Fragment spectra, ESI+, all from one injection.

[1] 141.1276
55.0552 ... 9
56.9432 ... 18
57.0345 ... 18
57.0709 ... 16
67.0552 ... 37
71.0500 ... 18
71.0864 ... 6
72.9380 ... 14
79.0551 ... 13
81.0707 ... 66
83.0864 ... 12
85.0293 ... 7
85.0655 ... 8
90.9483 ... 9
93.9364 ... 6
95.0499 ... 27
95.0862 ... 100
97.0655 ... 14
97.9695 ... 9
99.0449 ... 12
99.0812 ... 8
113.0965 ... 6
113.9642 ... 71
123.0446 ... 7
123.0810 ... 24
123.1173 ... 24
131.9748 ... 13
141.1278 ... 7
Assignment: Likely formula C9H16O ([M+H]+, ion C9H17O+). Elutes at 109 s.
Annotated peaks: 55.0552 C4H7+ (C5H10O lost) | 57.0345 C3H5O+ (C6H12 lost) | 57.0709 C4H9+ (C5H8O lost) | 67.0552 C5H7+ (C4H10O lost) | 71.0500 C4H7O+ (C5H10 lost) | 71.0864 C5H11+ (C4H6O lost) | 79.0551 C6H7+ (C3H10O lost) | 81.0707 C6H9+ (C3H8O lost) | 83.0864 C6H11+ (C3H6O lost) | 85.0655 C5H9O+ (C4H8 lost) | 95.0862 C7H11+ (C2H6O lost) | 97.0655 C6H9O+ (C3H8 lost) | 99.0812 C6H11O+ (C3H6 lost) | 113.0965 C7H13O+ (C2H4 lost) | 123.1173 C9H15+ (H2O lost) | 141.1278 C9H17O+ (precursor)

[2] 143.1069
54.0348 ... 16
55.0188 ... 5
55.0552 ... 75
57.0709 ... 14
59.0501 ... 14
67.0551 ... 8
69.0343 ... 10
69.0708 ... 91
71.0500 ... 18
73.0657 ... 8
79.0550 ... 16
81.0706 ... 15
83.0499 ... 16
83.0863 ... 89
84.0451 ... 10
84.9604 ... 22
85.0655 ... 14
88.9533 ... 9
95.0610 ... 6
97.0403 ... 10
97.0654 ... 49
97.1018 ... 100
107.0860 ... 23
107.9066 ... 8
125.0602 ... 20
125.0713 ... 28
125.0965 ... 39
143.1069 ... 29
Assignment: Likely formula C8H14O2 ([M+H]+, ion C8H15O2+). Elutes at 309 s.
Annotated peaks: 55.0188 C3H3O+ (C5H12O lost) | 55.0552 C4H7+ (C4H8O2 lost) | 57.0709 C4H9+ (C4H6O2 lost) | 59.0501 C3H7O+ (C5H8O lost) | 67.0551 C5H7+ (C3H8O2 lost) | 69.0343 C4H5O+ (C4H10O lost) | 69.0708 C5H9+ (C3H6O2 lost) | 71.0500 C4H7O+ (C4H8O lost) | 73.0657 C4H9O+ (C4H6O lost) | 79.0550 C6H7+ (C2H8O2 lost) | 81.0706 C6H9+ (C2H6O2 lost) | 83.0499 C5H7O+ (C3H8O lost) | 83.0863 C6H11+ (C2H4O2 lost) | 85.0655 C5H9O+ (C3H6O lost) | 97.0654 C6H9O+ (C2H6O lost) | 97.1018 C7H13+ (CH2O2 lost) | 107.0860 C8H11+ (2 H2O lost) | 125.0965 C8H13O+ (H2O lost) | 143.1069 C8H15O2+ (precursor)

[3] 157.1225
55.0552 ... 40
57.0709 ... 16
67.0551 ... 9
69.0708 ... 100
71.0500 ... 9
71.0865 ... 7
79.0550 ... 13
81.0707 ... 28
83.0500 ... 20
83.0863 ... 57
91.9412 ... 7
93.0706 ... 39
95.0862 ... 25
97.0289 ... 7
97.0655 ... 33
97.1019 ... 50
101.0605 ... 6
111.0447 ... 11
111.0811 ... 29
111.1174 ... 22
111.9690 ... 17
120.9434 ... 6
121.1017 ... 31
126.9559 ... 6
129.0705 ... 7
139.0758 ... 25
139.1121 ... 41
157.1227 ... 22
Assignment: Likely formula C9H16O2 ([M+H]+, ion C9H17O2+). Elutes at 133 s.
Annotated peaks: 55.0552 C4H7+ (C5H10O2 lost) | 57.0709 C4H9+ (C5H8O2 lost) | 67.0551 C5H7+ (C4H10O2 lost) | 69.0708 C5H9+ (C4H8O2 lost) | 71.0500 C4H7O+ (C5H10O lost) | 71.0865 C5H11+ (C4H6O2 lost) | 79.0550 C6H7+ (C3H10O2 lost) | 81.0707 C6H9+ (C3H8O2 lost) | 83.0500 C5H7O+ (C4H10O lost) | 83.0863 C6H11+ (C3H6O2 lost) | 93.0706 C7H9+ (C2H8O2 lost) | 95.0862 C7H11+ (C2H6O2 lost) | 97.0655 C6H9O+ (C3H8O lost) | 97.1019 C7H13+ (C2H4O2 lost) | 101.0605 C5H9O2+ (C4H8 lost) | 111.0811 C7H11O+ (C2H6O lost) | 111.1174 C8H15+ (CH2O2 lost) | 121.1017 C9H13+ (2 H2O lost) | 139.1121 C9H15O+ (H2O lost) | 157.1227 C9H17O2+ (precursor)
Candidates for C9H16O2 [M+H]+, with the chance of each: Hept-trans-2-en-1-yl acetate, CCCCC=CCOC(C)=O: 0.06 | hex-2-en-1-yl propanoate, CCCC=CCOC(=O)CC: 0.05 | Delta-nonalactone, CCCCC1CCCC(=O)O1: 0.05 | Allyl hexanoate, C=CCOC(=O)CCCCC: 0.03 | something else: 0.81

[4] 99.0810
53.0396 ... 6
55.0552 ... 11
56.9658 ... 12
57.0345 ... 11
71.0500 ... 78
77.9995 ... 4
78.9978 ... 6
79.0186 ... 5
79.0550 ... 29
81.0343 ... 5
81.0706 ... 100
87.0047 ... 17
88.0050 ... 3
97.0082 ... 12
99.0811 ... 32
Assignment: Composition C6H11O+; not identified further. Elutes at 139 s.
Annotated peaks: 53.0396 C4H5+ (C2H6O lost) | 55.0552 C4H7+ (C2H4O lost) | 57.0345 C3H5O+ (C3H6 lost) | 71.0500 C4H7O+ (C2H4 lost) | 81.0706 C6H9+ (H2O lost) | 99.0811 C6H11O+ (precursor)

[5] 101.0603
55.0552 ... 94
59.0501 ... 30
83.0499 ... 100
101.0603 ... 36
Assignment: Composition C5H9O2+; not identified further. Likely class: Lactones. May be an in-source fragment. Elutes at 130 s.
Annotated peaks: 55.0552 C4H7+ (CH2O2 lost) | 59.0501 C3H7O+ (C2H2O lost) | 83.0499 C5H7O+ (H2O lost) | 101.0603 C5H9O2+ (precursor)

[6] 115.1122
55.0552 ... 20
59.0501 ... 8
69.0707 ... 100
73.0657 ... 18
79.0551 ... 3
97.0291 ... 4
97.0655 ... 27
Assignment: Likely formula C7H14O ([M+H]+, ion C7H15O+). Likely class: Organooxygen compounds. Elutes at 123 s.
Annotated peaks: 55.0552 C4H7+ (C3H8O lost) | 59.0501 C3H7O+ (C4H8 lost) | 69.0707 C5H9+ (C2H6O lost) | 73.0657 C4H9O+ (C3H6 lost)

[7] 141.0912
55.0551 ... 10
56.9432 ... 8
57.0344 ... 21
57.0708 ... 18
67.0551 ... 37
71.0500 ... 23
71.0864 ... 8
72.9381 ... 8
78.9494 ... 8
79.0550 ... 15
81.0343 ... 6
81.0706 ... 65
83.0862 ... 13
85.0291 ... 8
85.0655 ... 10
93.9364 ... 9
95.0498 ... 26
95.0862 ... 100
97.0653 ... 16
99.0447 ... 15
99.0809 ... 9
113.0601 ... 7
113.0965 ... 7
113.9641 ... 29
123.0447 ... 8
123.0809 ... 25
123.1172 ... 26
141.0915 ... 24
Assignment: Likely formula C8H12O2 ([M+H]+, ion C8H13O2+). Elutes at 231 s.
Annotated peaks: 55.0551 C4H7+ (C4H6O2 lost) | 57.0344 C3H5O+ (C5H8O lost) | 57.0708 C4H9+ (C4H4O2 lost) | 67.0551 C5H7+ (C3H6O2 lost) | 71.0500 C4H7O+ (C4H6O lost) | 71.0864 C5H11+ (C3H2O2 lost) | 79.0550 C6H7+ (C2H6O2 lost) | 81.0343 C5H5O+ (C3H8O lost) | 81.0706 C6H9+ (C2H4O2 lost) | 83.0862 C6H11+ (C2H2O2 lost) | 85.0291 C4H5O2+ (C4H8 lost) | 85.0655 C5H9O+ (C3H4O lost) | 95.0498 C6H7O+ (C2H6O lost) | 95.0862 C7H11+ (CH2O2 lost) | 97.0653 C6H9O+ (C2H4O lost) | 99.0447 C5H7O2+ (C3H6 lost) | 99.0809 C6H11O+ (C2H2O lost) | 113.0601 C6H9O2+ (C2H4 lost) | 113.0965 C7H13O+ (CO lost) | 141.0915 C8H13O2+ (precursor)

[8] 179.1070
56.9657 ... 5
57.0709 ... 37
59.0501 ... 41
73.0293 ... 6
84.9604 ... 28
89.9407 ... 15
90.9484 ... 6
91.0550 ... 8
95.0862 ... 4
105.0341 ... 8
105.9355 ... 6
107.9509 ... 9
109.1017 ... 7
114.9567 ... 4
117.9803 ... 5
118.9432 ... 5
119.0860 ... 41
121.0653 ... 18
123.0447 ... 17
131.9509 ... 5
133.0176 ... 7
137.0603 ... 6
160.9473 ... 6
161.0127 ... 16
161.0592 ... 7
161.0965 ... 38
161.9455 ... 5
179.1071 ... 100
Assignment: Likely formula C11H14O2 ([M+H]+, ion C11H15O2+). Elutes at 153 s.
Annotated peaks: 57.0709 C4H9+ (C7H6O2 lost) | 59.0501 C3H7O+ (C8H8O lost) | 73.0293 C3H5O2+ (C8H10 lost) | 91.0550 C7H7+ (C4H8O2 lost) | 95.0862 C7H11+ (C4H4O2 lost) | 105.0341 C7H5O+ (C4H10O lost) | 109.1017 C8H13+ (C3H2O2 lost) | 119.0860 C9H11+ (C2H4O2 lost) | 121.0653 C8H9O+ (C3H6O lost) | 123.0447 C7H7O2+ (C4H8 lost) | 137.0603 C8H9O2+ (C3H6 lost) | 161.0965 C11H13O+ (H2O lost) | 179.1071 C11H15O2+ (precursor)
Candidates for C11H14O2 [M+H]+, with the chance of each: 4-tert-Butylbenzoic acid, CC(C)(C)c1ccc(C(=O)O)cc1: 0.10 | 1-[4-(2-hydroxypropan-2-yl)phenyl]ethanone, CC(=O)c1ccc(C(C)(C)O)cc1: 0.03 | 2-tert-butylbenzoic acid, CC(C)(C)c1ccccc1C(=O)O: 0.03 | something else: 0.84

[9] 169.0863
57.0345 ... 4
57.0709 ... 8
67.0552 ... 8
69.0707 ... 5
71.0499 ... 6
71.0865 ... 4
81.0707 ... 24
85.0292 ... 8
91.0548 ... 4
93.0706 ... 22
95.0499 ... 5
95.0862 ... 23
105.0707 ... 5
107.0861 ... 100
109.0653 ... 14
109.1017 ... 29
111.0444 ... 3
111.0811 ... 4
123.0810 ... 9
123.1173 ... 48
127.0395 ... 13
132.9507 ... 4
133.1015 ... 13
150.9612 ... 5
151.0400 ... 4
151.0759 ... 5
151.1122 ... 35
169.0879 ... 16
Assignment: Likely formula C9H12O3 ([M+H]+, ion C9H13O3+). Elutes at 347 s.
Annotated peaks: 57.0709 C4H9+ (C5H4O3 lost) | 67.0552 C5H7+ (C4H6O3 lost) | 69.0707 C5H9+ (C4H4O3 lost) | 71.0499 C4H7O+ (C5H6O2 lost) | 81.0707 C6H9+ (C3H4O3 lost) | 85.0292 C4H5O2+ (C5H8O lost) | 91.0548 C7H7+ (C2H6O3 lost) | 93.0706 C7H9+ (C2H4O3 lost) | 95.0499 C6H7O+ (C3H6O2 lost) | 95.0862 C7H11+ (C2H2O3 lost) | 105.0707 C8H9+ (CH2O2 + H2O lost) | 107.0861 C8H11+ (CH2O3 lost) | 109.0653 C7H9O+ (C2H4O2 lost) | 127.0395 C6H7O3+ (C3H6 lost) | 151.0759 C9H11O2+ (H2O lost) | 169.0879 C9H13O3+ (precursor)

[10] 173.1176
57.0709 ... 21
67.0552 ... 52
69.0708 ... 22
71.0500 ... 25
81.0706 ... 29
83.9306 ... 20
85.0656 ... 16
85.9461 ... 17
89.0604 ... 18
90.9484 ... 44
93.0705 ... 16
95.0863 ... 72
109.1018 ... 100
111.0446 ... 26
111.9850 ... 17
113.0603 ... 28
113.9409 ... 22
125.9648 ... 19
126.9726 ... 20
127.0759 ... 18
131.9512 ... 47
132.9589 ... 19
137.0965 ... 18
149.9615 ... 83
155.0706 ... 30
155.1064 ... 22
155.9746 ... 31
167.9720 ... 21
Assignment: Likely formula C9H16O3 ([M+H]+, ion C9H17O3+). Elutes at 172 s.
Annotated peaks: 57.0709 C4H9+ (C5H8O3 lost) | 67.0552 C5H7+ (C4H10O3 lost) | 69.0708 C5H9+ (C4H8O3 lost) | 71.0500 C4H7O+ (C5H10O2 lost) | 81.0706 C6H9+ (C3H8O3 lost) | 85.0656 C5H9O+ (C4H8O2 lost) | 89.0604 C4H9O2+ (C5H8O lost) | 93.0705 C7H9+ (C2H8O3 lost) | 95.0863 C7H11+ (C2H6O3 lost) | 109.1018 C8H13+ (CH2O2 + H2O lost) | 111.0446 C6H7O2+ (C3H10O lost) | 113.0603 C6H9O2+ (C3H8O lost) | 127.0759 C7H11O2+ (C2H6O lost) | 137.0965 C9H13O+ (2 H2O lost)

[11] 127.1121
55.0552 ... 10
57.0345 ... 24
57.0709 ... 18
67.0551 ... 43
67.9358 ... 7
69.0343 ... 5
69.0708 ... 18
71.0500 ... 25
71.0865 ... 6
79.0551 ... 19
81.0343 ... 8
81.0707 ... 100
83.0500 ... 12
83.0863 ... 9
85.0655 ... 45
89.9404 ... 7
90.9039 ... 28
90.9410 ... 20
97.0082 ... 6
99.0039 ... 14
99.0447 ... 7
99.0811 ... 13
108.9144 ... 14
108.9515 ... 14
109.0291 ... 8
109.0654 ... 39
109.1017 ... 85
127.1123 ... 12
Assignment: Composition C8H15O+; not identified further. Elutes at 167 s.
Annotated peaks: 55.0552 C4H7+ (C4H8O lost) | 57.0345 C3H5O+ (C5H10 lost) | 57.0709 C4H9+ (C4H6O lost) | 67.0551 C5H7+ (C3H8O lost) | 69.0343 C4H5O+ (C4H10 lost) | 69.0708 C5H9+ (C3H6O lost) | 71.0500 C4H7O+ (C4H8 lost) | 71.0865 C5H11+ (C3H4O lost) | 79.0551 C6H7+ (C2H8O lost) | 81.0707 C6H9+ (C2H6O lost) | 83.0500 C5H7O+ (C3H8 lost) | 83.0863 C6H11+ (C2H4O lost) | 85.0655 C5H9O+ (C3H6 lost) | 99.0811 C6H11O+ (C2H4 lost) | 109.1017 C8H13+ (H2O lost) | 127.1123 C8H15O+ (precursor)

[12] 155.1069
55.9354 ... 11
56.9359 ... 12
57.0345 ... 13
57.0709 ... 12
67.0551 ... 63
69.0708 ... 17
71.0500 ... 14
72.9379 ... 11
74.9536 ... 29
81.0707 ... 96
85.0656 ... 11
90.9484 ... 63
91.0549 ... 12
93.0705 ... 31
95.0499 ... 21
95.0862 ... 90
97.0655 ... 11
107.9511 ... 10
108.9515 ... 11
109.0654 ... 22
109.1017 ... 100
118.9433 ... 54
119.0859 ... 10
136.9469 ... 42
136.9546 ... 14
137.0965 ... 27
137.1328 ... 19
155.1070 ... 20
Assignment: Composition C9H15O2+; not identified further. Elutes at 262 s.
Annotated peaks: 57.0345 C3H5O+ (C6H10O lost) | 57.0709 C4H9+ (C5H6O2 lost) | 67.0551 C5H7+ (C4H8O2 lost) | 69.0708 C5H9+ (C4H6O2 lost) | 71.0500 C4H7O+ (C5H8O lost) | 81.0707 C6H9+ (C3H6O2 lost) | 85.0656 C5H9O+ (C4H6O lost) | 91.0549 C7H7+ (C2H8O2 lost) | 93.0705 C7H9+ (C2H6O2 lost) | 95.0499 C6H7O+ (C3H8O lost) | 95.0862 C7H11+ (C2H4O2 lost) | 97.0655 C6H9O+ (C3H6O lost) | 109.0654 C7H9O+ (C2H6O lost) | 109.1017 C8H13+ (CH2O2 lost) | 119.0859 C9H11+ (2 H2O lost) | 137.0965 C9H13O+ (H2O lost) | 155.1070 C9H15O2+ (precursor)

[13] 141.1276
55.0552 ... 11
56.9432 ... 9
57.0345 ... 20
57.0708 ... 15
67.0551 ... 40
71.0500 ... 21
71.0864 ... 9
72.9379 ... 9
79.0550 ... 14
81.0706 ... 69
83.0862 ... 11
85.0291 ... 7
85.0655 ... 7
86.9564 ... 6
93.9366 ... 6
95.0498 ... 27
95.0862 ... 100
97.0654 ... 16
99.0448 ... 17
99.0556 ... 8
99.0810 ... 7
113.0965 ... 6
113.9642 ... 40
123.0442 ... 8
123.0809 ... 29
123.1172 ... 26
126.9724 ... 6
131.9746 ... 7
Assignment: Likely formula C9H16O ([M+H]+, ion C9H17O+). Elutes at 191 s.
Annotated peaks: 55.0552 C4H7+ (C5H10O lost) | 57.0345 C3H5O+ (C6H12 lost) | 57.0708 C4H9+ (C5H8O lost) | 67.0551 C5H7+ (C4H10O lost) | 71.0500 C4H7O+ (C5H10 lost) | 71.0864 C5H11+ (C4H6O lost) | 79.0550 C6H7+ (C3H10O lost) | 81.0706 C6H9+ (C3H8O lost) | 83.0862 C6H11+ (C3H6O lost) | 85.0655 C5H9O+ (C4H8 lost) | 95.0862 C7H11+ (C2H6O lost) | 97.0654 C6H9O+ (C3H8 lost) | 99.0810 C6H11O+ (C3H6 lost) | 113.0965 C7H13O+ (C2H4 lost) | 123.1172 C9H15+ (H2O lost)

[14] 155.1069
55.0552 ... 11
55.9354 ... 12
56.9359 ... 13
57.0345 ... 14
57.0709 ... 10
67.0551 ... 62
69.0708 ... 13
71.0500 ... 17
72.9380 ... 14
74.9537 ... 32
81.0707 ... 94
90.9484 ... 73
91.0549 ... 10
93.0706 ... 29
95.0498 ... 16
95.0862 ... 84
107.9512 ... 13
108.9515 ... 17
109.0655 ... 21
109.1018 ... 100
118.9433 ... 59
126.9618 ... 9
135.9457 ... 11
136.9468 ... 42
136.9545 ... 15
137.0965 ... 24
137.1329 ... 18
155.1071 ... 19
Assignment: Composition C9H15O2+; not identified further. Elutes at 198 s.
Annotated peaks: 55.0552 C4H7+ (C5H8O2 lost) | 57.0345 C3H5O+ (C6H10O lost) | 57.0709 C4H9+ (C5H6O2 lost) | 67.0551 C5H7+ (C4H8O2 lost) | 69.0708 C5H9+ (C4H6O2 lost) | 71.0500 C4H7O+ (C5H8O lost) | 81.0707 C6H9+ (C3H6O2 lost) | 91.0549 C7H7+ (C2H8O2 lost) | 93.0706 C7H9+ (C2H6O2 lost) | 95.0498 C6H7O+ (C3H8O lost) | 95.0862 C7H11+ (C2H4O2 lost) | 109.0655 C7H9O+ (C2H6O lost) | 109.1018 C8H13+ (CH2O2 lost) | 137.0965 C9H13O+ (H2O lost) | 155.1071 C9H15O2+ (precursor)

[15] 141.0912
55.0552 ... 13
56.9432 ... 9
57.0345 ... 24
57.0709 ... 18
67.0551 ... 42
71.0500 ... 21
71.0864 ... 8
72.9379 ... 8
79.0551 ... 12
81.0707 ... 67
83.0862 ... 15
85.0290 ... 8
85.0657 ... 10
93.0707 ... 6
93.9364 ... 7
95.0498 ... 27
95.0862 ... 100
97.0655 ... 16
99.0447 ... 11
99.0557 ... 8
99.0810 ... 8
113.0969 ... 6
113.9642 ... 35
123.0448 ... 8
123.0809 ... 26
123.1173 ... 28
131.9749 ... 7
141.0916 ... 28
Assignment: Likely formula C8H12O2 ([M+H]+, ion C8H13O2+). Elutes at 183 s.
Annotated peaks: 55.0552 C4H7+ (C4H6O2 lost) | 57.0345 C3H5O+ (C5H8O lost) | 57.0709 C4H9+ (C4H4O2 lost) | 67.0551 C5H7+ (C3H6O2 lost) | 71.0500 C4H7O+ (C4H6O lost) | 71.0864 C5H11+ (C3H2O2 lost) | 79.0551 C6H7+ (C2H6O2 lost) | 81.0707 C6H9+ (C2H4O2 lost) | 83.0862 C6H11+ (C2H2O2 lost) | 85.0290 C4H5O2+ (C4H8 lost) | 85.0657 C5H9O+ (C3H4O lost) | 93.0707 C7H9+ (CH4O2 lost) | 95.0498 C6H7O+ (C2H6O lost) | 95.0862 C7H11+ (CH2O2 lost) | 97.0655 C6H9O+ (C2H4O lost) | 99.0447 C5H7O2+ (C3H6 lost) | 99.0810 C6H11O+ (C2H2O lost) | 113.0969 C7H13O+ (CO lost) | 141.0916 C8H13O2+ (precursor)

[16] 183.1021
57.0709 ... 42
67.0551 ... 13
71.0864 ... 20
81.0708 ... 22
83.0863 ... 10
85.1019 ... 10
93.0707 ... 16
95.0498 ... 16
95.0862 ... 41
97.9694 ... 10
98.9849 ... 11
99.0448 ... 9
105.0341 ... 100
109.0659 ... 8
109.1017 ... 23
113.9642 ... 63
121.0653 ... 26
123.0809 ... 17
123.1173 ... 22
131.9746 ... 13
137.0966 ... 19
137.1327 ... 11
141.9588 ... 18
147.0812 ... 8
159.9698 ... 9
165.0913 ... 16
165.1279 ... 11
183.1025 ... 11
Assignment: Likely formula C10H14O3 ([M+H]+, ion C10H15O3+). Elutes at 323 s.
Annotated peaks: 57.0709 C4H9+ (C6H6O3 lost) | 67.0551 C5H7+ (C5H8O3 lost) | 71.0864 C5H11+ (C5H4O3 lost) | 81.0708 C6H9+ (C4H6O3 lost) | 83.0863 C6H11+ (C4H4O3 lost) | 85.1019 C6H13+ (C4H2O3 lost) | 93.0707 C7H9+ (C3H6O3 lost) | 95.0498 C6H7O+ (C4H8O2 lost) | 95.0862 C7H11+ (C3H4O3 lost) | 99.0448 C5H7O2+ (C5H8O lost) | 105.0341 C7H5O+ (C3H10O2 lost) | 109.0659 C7H9O+ (C3H6O2 lost) | 109.1017 C8H13+ (C2H2O3 lost) | 121.0653 C8H9O+ (C2H6O2 lost) | 137.0966 C9H13O+ (CH2O2 lost) | 147.0812 C10H11O+ (2 H2O lost) | 165.0913 C10H13O2+ (H2O lost) | 183.1025 C10H15O3+ (precursor)

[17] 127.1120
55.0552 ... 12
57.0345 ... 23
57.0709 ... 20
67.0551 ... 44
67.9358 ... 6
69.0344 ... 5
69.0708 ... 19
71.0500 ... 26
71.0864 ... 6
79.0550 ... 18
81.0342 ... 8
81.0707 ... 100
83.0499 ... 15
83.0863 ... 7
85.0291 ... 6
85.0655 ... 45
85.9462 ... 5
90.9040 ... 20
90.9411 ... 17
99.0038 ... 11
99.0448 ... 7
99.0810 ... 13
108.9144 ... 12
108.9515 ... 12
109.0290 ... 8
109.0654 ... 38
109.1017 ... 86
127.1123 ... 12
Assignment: Likely formula C8H14O ([M+H]+, ion C8H15O+). Elutes at 199 s.
Annotated peaks: 55.0552 C4H7+ (C4H8O lost) | 57.0345 C3H5O+ (C5H10 lost) | 57.0709 C4H9+ (C4H6O lost) | 67.0551 C5H7+ (C3H8O lost) | 69.0344 C4H5O+ (C4H10 lost) | 69.0708 C5H9+ (C3H6O lost) | 71.0500 C4H7O+ (C4H8 lost) | 71.0864 C5H11+ (C3H4O lost) | 79.0550 C6H7+ (C2H8O lost) | 81.0707 C6H9+ (C2H6O lost) | 83.0499 C5H7O+ (C3H8 lost) | 83.0863 C6H11+ (C2H4O lost) | 85.0655 C5H9O+ (C3H6 lost) | 99.0810 C6H11O+ (C2H4 lost) | 109.1017 C8H13+ (H2O lost) | 127.1123 C8H15O+ (precursor)

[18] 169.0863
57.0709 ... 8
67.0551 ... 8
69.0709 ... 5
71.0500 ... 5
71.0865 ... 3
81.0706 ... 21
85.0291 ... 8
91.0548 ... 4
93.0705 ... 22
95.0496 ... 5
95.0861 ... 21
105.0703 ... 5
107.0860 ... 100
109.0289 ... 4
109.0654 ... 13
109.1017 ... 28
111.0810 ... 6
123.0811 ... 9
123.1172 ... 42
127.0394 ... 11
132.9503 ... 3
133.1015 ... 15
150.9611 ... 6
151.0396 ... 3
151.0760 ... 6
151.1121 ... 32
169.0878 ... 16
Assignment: Likely formula C9H12O3 ([M+H]+, ion C9H13O3+). Elutes at 276 s.
Annotated peaks: 57.0709 C4H9+ (C5H4O3 lost) | 67.0551 C5H7+ (C4H6O3 lost) | 69.0709 C5H9+ (C4H4O3 lost) | 71.0500 C4H7O+ (C5H6O2 lost) | 81.0706 C6H9+ (C3H4O3 lost) | 85.0291 C4H5O2+ (C5H8O lost) | 93.0705 C7H9+ (C2H4O3 lost) | 95.0496 C6H7O+ (C3H6O2 lost) | 95.0861 C7H11+ (C2H2O3 lost) | 105.0703 C8H9+ (CH2O2 + H2O lost) | 107.0860 C8H11+ (CH2O3 lost) | 109.0654 C7H9O+ (C2H4O2 lost) | 111.0810 C7H11O+ (C2H2O2 lost) | 127.0394 C6H7O3+ (C3H6 lost) | 151.0760 C9H11O2+ (H2O lost) | 169.0878 C9H13O3+ (precursor)

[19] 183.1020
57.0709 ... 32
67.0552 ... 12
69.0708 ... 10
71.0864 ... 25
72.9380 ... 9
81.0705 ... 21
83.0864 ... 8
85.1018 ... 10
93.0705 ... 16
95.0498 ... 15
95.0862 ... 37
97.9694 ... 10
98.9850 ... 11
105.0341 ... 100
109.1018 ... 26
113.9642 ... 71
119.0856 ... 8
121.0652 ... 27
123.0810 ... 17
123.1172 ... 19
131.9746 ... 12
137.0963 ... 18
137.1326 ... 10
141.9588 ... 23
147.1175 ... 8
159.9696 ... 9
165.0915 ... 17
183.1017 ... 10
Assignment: Likely formula C10H14O3 ([M+H]+, ion C10H15O3+). Elutes at 291 s.
Annotated peaks: 57.0709 C4H9+ (C6H6O3 lost) | 67.0552 C5H7+ (C5H8O3 lost) | 69.0708 C5H9+ (C5H6O3 lost) | 71.0864 C5H11+ (C5H4O3 lost) | 81.0705 C6H9+ (C4H6O3 lost) | 83.0864 C6H11+ (C4H4O3 lost) | 85.1018 C6H13+ (C4H2O3 lost) | 93.0705 C7H9+ (C3H6O3 lost) | 95.0498 C6H7O+ (C4H8O2 lost) | 95.0862 C7H11+ (C3H4O3 lost) | 105.0341 C7H5O+ (C3H10O2 lost) | 109.1018 C8H13+ (C2H2O3 lost) | 119.0856 C9H11+ (CH2O2 + H2O lost) | 121.0652 C8H9O+ (C2H6O2 lost) | 137.0963 C9H13O+ (CH2O2 lost) | 165.0915 C10H13O2+ (H2O lost) | 183.1017 C10H15O3+ (precursor)

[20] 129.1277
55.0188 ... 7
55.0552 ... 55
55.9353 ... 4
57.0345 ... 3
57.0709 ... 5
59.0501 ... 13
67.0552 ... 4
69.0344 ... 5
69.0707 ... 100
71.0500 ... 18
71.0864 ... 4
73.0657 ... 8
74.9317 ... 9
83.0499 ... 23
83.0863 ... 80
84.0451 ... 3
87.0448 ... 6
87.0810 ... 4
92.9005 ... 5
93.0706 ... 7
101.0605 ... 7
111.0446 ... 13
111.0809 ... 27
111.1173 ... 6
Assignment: Likely formula C8H16O ([M+H]+, ion C8H17O+). Elutes at 154 s.
Annotated peaks: 55.0552 C4H7+ (C4H10O lost) | 57.0709 C4H9+ (C4H8O lost) | 59.0501 C3H7O+ (C5H10 lost) | 67.0552 C5H7+ (C3H10O lost) | 69.0707 C5H9+ (C3H8O lost) | 71.0500 C4H7O+ (C4H10 lost) | 73.0657 C4H9O+ (C4H8 lost) | 83.0863 C6H11+ (C2H6O lost) | 87.0810 C5H11O+ (C3H6 lost) | 111.1173 C8H15+ (H2O lost)
Candidates for C8H16O [M+H]+, with the chance of each: 1-Octen-3-ol, C=CC(O)CCCCC: 0.11 | 3,4-dimethylhexanal, CCC(C)C(C)CC=O: 0.03 | something else: 0.86

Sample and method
Source given for the study: C57BL/6
Acquired on: Q-Exactive
Study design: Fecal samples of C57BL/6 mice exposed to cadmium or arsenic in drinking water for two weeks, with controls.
Method: nanoLC Q-Exactive positive DDA
Data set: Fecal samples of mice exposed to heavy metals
